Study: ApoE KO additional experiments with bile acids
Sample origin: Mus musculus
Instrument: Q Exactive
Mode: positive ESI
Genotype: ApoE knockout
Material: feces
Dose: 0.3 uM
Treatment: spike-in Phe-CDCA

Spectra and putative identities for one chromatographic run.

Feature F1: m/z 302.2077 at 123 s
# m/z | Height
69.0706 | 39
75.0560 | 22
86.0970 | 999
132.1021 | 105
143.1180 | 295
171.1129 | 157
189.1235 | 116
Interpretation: Ion C14H28N3O4+, likely [M+H]+ of C14H27N3O4; structure open. Estimated probability 0.99.
Peak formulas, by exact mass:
- 86.0970 = C5H12N+
- 132.1021 = C6H14NO2+
- 143.1180 = C7H15N2O+
- 171.1129 = C8H15N2O2+
- 189.1235 = C8H17N2O3+
Candidates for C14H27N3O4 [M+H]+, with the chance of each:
- CC(C)CC(N)C(=O)NCC(=O)NC(CC(C)C)C(=O)O (13%)
- Leu-Gly-Ile, CCC(C)C(NC(=O)CNC(=O)C(N)CC(C)C)C(=O)O (8%)
- Ile-Gly-Leu, CCC(C)C(N)C(=O)NCC(=O)NC(CC(C)C)C(=O)O (7%)
- Ile-Gly-Ile, CCC(C)C(N)C(=O)NCC(=O)NC(C(=O)O)C(C)CC (5%)
- not listed (67%)

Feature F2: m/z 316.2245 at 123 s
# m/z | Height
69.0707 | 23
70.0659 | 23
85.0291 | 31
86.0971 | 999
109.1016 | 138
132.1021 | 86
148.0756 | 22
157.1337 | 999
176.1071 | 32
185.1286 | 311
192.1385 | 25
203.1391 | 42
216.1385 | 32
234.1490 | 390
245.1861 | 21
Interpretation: Ion C15H30N3O4+, likely [M+H]+ of C15H29N3O4; structure open. Estimated probability 0.96.
Peak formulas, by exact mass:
- 86.0971 = C5H12N+
- 109.1016 = C8H13+
- 132.1021 = C6H14NO2+
- 157.1337 = C8H17N2O+
- 185.1286 = C9H17N2O2+
- 203.1391 = C9H19N2O3+
- 234.1490 = C14H20NO2+
Candidates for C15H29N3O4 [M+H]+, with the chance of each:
- Leu-Ala-Leu, CC(C)CC(N)C(=O)NC(C)C(=O)NC(CC(C)C)C(=O)O (13%)
- not listed (87%)

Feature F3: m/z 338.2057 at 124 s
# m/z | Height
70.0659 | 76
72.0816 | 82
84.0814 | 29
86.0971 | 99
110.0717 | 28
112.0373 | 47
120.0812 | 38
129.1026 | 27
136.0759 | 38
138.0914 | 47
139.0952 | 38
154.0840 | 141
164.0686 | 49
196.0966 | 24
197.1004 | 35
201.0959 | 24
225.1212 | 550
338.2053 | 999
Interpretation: Ion C15H29N3NaO4+, likely [M+Na]+ of C15H29N3O4; structure open. Estimated probability 0.96.
Peak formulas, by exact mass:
- 70.0659 = C4H8N+
- 72.0816 = C4H10N+
- 84.0814 = C5H10N+
- 86.0971 = C5H12N+
- 110.0717 = C5H8N3+
- 112.0373 = C3H7NNaO2+
- 120.0812 = C8H10N+
- 129.1026 = C6H13N2O+
- 136.0759 = C8H10NO+
- 138.0914 = C8H12NO+
- 154.0840 = C6H13NNaO2+
- 164.0686 = C7H11NNaO2+
- 196.0966 = C10H14NO3+
- 225.1212 = C9H18N2NaO3+
- 338.2053 = precursor

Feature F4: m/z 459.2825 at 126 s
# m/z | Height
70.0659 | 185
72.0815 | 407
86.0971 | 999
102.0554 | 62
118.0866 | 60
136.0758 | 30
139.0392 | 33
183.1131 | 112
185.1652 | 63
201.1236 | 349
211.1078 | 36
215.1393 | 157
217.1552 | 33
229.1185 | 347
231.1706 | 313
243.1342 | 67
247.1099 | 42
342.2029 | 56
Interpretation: Ion C21H39N4O7+, likely [M+H]+ of C21H38N4O7; structure open. Class: Polypeptides. Estimated probability 0.98.
Peak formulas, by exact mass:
- 70.0659 = C4H8N+
- 72.0815 = C4H10N+
- 86.0971 = C5H12N+
- 102.0554 = C4H8NO2+
- 118.0866 = C5H12NO2+
- 183.1131 = C9H15N2O2+
- 185.1652 = C10H21N2O+
- 201.1236 = C9H17N2O3+
- 215.1393 = C10H19N2O3+
- 229.1185 = C10H17N2O4+
- 231.1706 = C11H23N2O3+
- 243.1342 = C11H19N2O4+
- 342.2029 = C16H28N3O5+
Candidates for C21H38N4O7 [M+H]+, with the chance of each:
- CC(C)CC(NC(=O)C(NC(=O)C(N)CCC(=O)O)C(C)C)C(=O)NC(C(=O)O)C(C)C (in silico) (16%)
- not listed (84%)

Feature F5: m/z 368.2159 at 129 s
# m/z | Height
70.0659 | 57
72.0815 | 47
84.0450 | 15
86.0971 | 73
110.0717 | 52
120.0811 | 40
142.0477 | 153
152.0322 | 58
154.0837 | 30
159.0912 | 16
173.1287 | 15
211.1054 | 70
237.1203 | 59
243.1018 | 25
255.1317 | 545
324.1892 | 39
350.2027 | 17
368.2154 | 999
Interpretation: Ion C16H31N3NaO5+, likely [M+Na]+ of C16H31N3O5; structure open. Estimated probability 0.97.
Peak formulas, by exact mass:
- 70.0659 = C4H8N+
- 72.0815 = C4H10N+
- 86.0971 = C5H12N+
- 110.0717 = C5H8N3+
- 120.0811 = C8H10N+
- 142.0477 = C4H9NNaO3+
- 152.0322 = C5H7NNaO3+
- 154.0837 = C6H13NNaO2+
- 211.1054 = C8H16N2NaO3+
- 255.1317 = C10H20N2NaO4+
- 324.1892 = C14H27N3NaO4+
- 368.2154 = precursor

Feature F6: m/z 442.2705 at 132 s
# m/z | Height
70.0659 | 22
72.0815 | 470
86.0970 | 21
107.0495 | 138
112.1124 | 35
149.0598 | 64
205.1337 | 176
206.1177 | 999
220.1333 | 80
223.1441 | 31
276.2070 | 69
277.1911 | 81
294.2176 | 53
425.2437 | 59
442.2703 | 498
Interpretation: Ion C25H36N3O4+, likely [M+H]+ of C25H35N3O4; structure open. Class: Phenols. Estimated probability 0.98.
Peak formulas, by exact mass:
- 72.0815 = C4H10N+
- 107.0495 = C7H7O+
- 149.0598 = C9H9O2+
- 205.1337 = C12H17N2O+
- 206.1177 = C12H16NO2+
- 220.1333 = C13H18NO2+
- 276.2070 = C16H26N3O+
- 277.1911 = C16H25N2O2+
- 294.2176 = C16H28N3O2+
- 425.2437 = C25H33N2O4+
- 442.2703 = precursor
Candidates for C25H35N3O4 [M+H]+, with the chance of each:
- NCCCCN(CCCNC(=O)CCc1ccc(O)cc1)C(=O)CCc1ccc(O)cc1 (in silico) (17%)
- O=C(CCc1ccc(O)cc1)NCCCCNCCCNC(=O)CCc1ccc(O)cc1 (in silico) (3%)
- not listed (80%)

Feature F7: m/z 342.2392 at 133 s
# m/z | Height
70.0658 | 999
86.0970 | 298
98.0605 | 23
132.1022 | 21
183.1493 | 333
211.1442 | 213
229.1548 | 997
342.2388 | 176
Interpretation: Level 2: diprotin A | C17H31N3O4 | [M+H]+ | CCC(C)C(N)C(=O)N1CCCC1C(=O)NC(C(=O)O)C(C)CC Regioisomers cannot be ruled out by MS2. Class: Carboxylic acids and derivatives.
Peak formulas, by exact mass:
- 70.0658 = C4H8N+
- 86.0970 = C5H12N+
- 98.0605 = C5H8NO+
- 132.1022 = C6H14NO2+
- 183.1493 = C10H19N2O+
- 211.1442 = C11H19N2O2+
- 229.1548 = C11H21N2O3+
- 342.2388 = precursor

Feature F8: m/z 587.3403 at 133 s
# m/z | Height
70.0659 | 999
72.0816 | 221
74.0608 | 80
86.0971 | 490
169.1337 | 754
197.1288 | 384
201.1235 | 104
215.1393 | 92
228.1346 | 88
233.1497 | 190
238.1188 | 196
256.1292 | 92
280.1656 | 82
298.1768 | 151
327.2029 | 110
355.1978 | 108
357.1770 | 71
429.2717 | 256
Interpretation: Ion C26H47N6O9+, likely [M+H]+ of C26H46N6O9; structure open. Estimated probability 0.93.
Peak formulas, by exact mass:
- 70.0659 = C4H8N+
- 72.0816 = C4H10N+
- 74.0608 = C3H8NO+
- 86.0971 = C5H12N+
- 169.1337 = C9H17N2O+
- 197.1288 = C10H17N2O2+
- 201.1235 = C9H17N2O3+
- 215.1393 = C10H19N2O3+
- 228.1346 = C10H18N3O3+
- 233.1497 = C10H21N2O4+
- 238.1188 = C11H16N3O3+
- 256.1292 = C11H18N3O4+
- 280.1656 = C14H22N3O3+
- 298.1768 = C14H24N3O4+
- 357.1770 = C15H25N4O6+
- 429.2717 = C20H37N4O6+
